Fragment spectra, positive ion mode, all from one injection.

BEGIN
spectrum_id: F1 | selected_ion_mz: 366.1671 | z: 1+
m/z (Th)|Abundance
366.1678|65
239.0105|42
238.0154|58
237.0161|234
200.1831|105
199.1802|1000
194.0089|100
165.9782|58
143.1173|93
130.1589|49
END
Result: C18H28N3OS2+; most likely C18H27N3OS2 as [M+H]+. No structure assigned. Class: Benzothiazoles. RT = 568 s.
Fragment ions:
130.1589 C8H20N+
143.1173 C7H15N2O+
165.9782 C7H4NS2+
194.0089 C9H8NS2+
199.1802 C11H23N2O+
237.0161 C10H9N2OS2+
366.1678 precursor

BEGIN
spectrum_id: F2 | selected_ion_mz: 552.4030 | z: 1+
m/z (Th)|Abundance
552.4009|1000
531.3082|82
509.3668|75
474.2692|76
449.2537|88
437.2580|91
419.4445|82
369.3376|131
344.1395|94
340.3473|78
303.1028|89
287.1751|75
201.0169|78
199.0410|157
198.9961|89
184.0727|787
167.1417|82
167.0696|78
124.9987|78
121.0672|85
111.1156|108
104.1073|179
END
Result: Level 3: LPC 20:0 | C28H58NO7P | [M+H]+. Branching and the place of the chain on the backbone are not determined. RT = 622 s.
Fragment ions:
104.1073 C5H14NO+
111.1156 C8H15+
124.9987 C2H6O4P+
167.0696 C9H11O3+
167.1417 C11H19O+
184.0727 C5H15NO4P+
287.1751 C15H28O3P+
369.3376 C23H45O3+
552.4009 precursor

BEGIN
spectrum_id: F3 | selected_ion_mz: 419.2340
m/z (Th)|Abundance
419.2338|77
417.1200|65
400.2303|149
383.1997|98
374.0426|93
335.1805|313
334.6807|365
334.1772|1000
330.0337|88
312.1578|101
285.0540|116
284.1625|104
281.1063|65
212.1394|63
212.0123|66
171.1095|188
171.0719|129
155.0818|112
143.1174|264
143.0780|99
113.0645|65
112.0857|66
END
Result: Unassigned. RT = 160 s

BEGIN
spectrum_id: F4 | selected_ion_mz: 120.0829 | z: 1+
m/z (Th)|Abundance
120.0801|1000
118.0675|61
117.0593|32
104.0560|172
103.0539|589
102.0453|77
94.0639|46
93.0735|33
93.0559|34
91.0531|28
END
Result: The ion is C8H10N+. RT = 41 s.
Fragment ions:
91.0531 C7H7+ (CH3N lost)
94.0639 C6H8N+ (C2H2 lost)
103.0539 C8H7+ (NH3 lost)
120.0801 precursor

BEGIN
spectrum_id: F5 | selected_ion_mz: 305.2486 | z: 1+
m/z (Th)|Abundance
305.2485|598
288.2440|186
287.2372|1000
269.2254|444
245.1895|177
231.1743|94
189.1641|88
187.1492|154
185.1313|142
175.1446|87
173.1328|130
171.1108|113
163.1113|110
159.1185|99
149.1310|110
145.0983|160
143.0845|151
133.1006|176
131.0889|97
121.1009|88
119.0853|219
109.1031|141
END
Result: C20H33O2+; most likely C20H32O2 as [M+H]+. No structure assigned. RT = 601 s.
Structure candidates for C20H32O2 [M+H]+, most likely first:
16% mestanolone, CC12CCC(=O)CC1CCC1C2CCC2(C)C1CCC2(C)O
7% cladiellin (cladiella-6Z,11(17)-dien-3-ol), C=C1CCC(C(C)C)C2C1C1CC(C)=CCCC(C)(O)C2O1
77% other
Fragment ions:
119.0853 C9H11+
121.1009 C9H13+
133.1006 C10H13+
143.0845 C11H11+
149.1310 C11H17+
163.1113 C11H15O+
173.1328 C13H17+
187.1492 C14H19+
189.1641 C14H21+
231.1743 C16H23O+ (C4H10O lost)
245.1895 C17H25O+ (C3H8O lost)
269.2254 C20H29+ (2 H2O lost)
287.2372 C20H31O+ (H2O lost)
305.2485 precursor

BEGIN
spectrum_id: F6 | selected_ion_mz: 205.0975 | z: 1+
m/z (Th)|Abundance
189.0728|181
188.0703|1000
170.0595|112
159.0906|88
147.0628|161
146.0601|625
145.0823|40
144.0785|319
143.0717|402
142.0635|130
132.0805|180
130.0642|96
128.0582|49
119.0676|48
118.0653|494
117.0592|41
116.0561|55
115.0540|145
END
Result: [M+H]+ of C11H12N2O2. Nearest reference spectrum Tryptophan, NC(Cc1c[nH]c2ccccc12)C(=O)O; the fit is partial, so an isomer is as likely. RT = 74 s.
Fragment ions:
115.0540 C9H7+ (C2H6N2O2 lost)
118.0653 C8H8N+ (C3H5NO2 lost)
130.0642 C9H8N+ (C2H5NO2 lost)
132.0805 C9H10N+ (C2H3NO2 lost)
142.0635 C10H8N+ (CH5NO2 lost)
144.0785 C10H10N+ (CH3NO2 lost)
146.0601 C9H8NO+ (C2H5NO lost)
159.0906 C10H11N2+ (CH2O2 lost)
170.0595 C11H8NO+ (H2O + NH3 lost)
188.0703 C11H10NO2+ (NH3 lost)

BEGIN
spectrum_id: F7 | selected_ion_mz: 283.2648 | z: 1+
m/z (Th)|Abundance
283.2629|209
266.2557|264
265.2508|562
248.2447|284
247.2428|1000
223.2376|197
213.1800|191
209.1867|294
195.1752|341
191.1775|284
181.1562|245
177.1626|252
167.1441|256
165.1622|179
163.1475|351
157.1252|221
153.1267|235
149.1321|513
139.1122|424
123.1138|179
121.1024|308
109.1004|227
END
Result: The ion is C18H35O2+. RT = 617 s.
Fragment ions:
109.1004 C8H13+
121.1024 C9H13+
139.1122 C9H15O+
149.1321 C11H17+
153.1267 C10H17O+
165.1622 C12H21+
167.1441 C11H19O+
181.1562 C12H21O+
195.1752 C13H23O+ (C5H12O lost)
247.2428 C18H31+ (2 H2O lost)
265.2508 C18H33O+ (H2O lost)
283.2629 precursor

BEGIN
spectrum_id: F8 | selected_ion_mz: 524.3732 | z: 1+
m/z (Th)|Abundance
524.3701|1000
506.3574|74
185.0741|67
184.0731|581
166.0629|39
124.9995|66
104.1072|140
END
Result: Lipid: LPC 18:0 (C26H54NO7P, [M+H]+). The spectrum gives chain length, not branching or attachment site. RT = 608 s.
Fragment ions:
104.1072 C5H14NO+
124.9995 C2H6O4P+
506.3574 C26H53NO6P+ (H2O lost)
524.3701 precursor

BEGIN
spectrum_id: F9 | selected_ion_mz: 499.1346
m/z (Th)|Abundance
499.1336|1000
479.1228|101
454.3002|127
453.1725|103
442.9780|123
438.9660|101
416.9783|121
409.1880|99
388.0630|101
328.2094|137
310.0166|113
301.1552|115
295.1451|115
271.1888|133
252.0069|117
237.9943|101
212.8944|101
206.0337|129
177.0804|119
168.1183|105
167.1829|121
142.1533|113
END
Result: No confident match or formula. RT = 628 s

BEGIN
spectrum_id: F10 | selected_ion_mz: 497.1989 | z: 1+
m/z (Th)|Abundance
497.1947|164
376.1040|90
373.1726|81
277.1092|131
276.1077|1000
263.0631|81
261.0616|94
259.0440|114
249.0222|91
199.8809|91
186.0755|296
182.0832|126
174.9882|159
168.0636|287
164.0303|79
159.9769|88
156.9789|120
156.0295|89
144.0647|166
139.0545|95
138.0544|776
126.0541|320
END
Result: C19H33N2O13+; most likely C19H32N2O13 as [M+H]+. No structure assigned. RT = 27 s.
Structure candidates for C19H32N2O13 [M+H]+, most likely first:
19% beta-MurNAc-(1->4)-GlcpNAc, CC(=O)NC1C(O)OC(CO)C(OC2OC(CO)C(O)C(OC(C)C(=O)O)C2NC(C)=O)C1O
8% (NAG)(NAM)-None, CC(=O)NC1C(OC2C(CO)OC(O)C(NC(C)=O)C2OC(C)C(=O)O)OC(CO)C(O)C1O
4% CC(=O)NC1C(O)OC(CO)C(O)C1OC1OC(C(=O)NC(C(=O)O)C(C)C)C(O)C(O)C1O (in silico)
69% other
Fragment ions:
126.0541 C6H8NO2+
138.0544 C7H8NO2+
139.0545 C11H7+
144.0647 C6H10NO3+
156.0295 C6H6NO4+
168.0636 C8H10NO3+
174.9882 C5H3O7+
186.0755 C8H12NO4+
259.0440 C10H11O8+
261.0616 C10H13O8+
276.1077 C11H18NO7+
376.1040 C11H22NO13+
497.1947 precursor

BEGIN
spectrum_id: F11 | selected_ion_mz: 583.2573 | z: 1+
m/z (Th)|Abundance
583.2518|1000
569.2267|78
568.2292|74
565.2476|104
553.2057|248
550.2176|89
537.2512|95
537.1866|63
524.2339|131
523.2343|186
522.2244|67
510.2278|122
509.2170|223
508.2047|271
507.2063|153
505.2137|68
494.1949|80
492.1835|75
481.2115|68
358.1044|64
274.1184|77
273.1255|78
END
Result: C33H35N4O6+; most likely C33H34N4O6 as [M+H]+. No structure assigned. Class: Tetrapyrroles and derivatives. RT = 476 s.
Structure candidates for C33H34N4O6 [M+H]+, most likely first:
15% C=CC1=C(C)C(=Cc2[nH]c(C=C3NC(=O)C(CCC(=O)O)=C3C)c(C)c2C=C)N=C1C=C1NC(=O)C(CCC(=O)O)=C1C
10% C=CC1=C(C)C(=O)NC1=CC1=NC2=Cc3c(C)c(CCC(=O)O)c(C=C4NC(=O)C(C)=C4CCC(=O)O)n3CCC2=C1C
7% C=Cc1c(C)c2n(c1=CC1=NC(=O)C(CCC(=O)O)=C1C)CCc1c([nH]c(C=C3NC(=O)C(CCC(=O)O)=C3C)c1C)C=2
4% C=CC1=C(C=c2[nH]c(=CC3=NC(=CC4=NC(=O)C(C)=C4CCC(=O)O)C(CCC(=O)O)=C3C)c(C=C)c2C)NC(=O)C1C
64% other
Fragment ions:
274.1184 C14H16N3O3+
492.1835 C31H26NO5+ (C2H9N3O lost)
494.1949 C31H28NO5+ (C2H7N3O lost)
505.2137 C32H29N2O4+ (CH6N2O2 lost)
507.2063 C30H27N4O4+ (C3H8O2 lost)
508.2047 C32H30NO5+ (CH5N3O lost)
509.2170 C30H29N4O4+ (C3H6O2 lost)
510.2278 C32H32NO5+ (CH3N3O lost)
523.2343 C31H31N4O4+ (C2H4O2 lost)
537.2512 C32H33N4O4+ (CH2O2 lost)
553.2057 C31H29N4O6+ (C2H6 lost)
565.2476 C33H33N4O5+ (H2O lost)
583.2518 precursor

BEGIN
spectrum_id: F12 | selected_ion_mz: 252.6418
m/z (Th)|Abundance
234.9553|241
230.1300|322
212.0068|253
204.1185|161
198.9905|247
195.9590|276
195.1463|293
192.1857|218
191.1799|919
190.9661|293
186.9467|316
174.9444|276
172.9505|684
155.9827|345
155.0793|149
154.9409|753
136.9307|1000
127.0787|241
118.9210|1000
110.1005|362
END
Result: No confident match or formula. RT = 569 s

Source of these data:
Organism or sample type: Streptococcus sobrinus
Acquired on: maXis
Run details: material: biofilm extract
Project: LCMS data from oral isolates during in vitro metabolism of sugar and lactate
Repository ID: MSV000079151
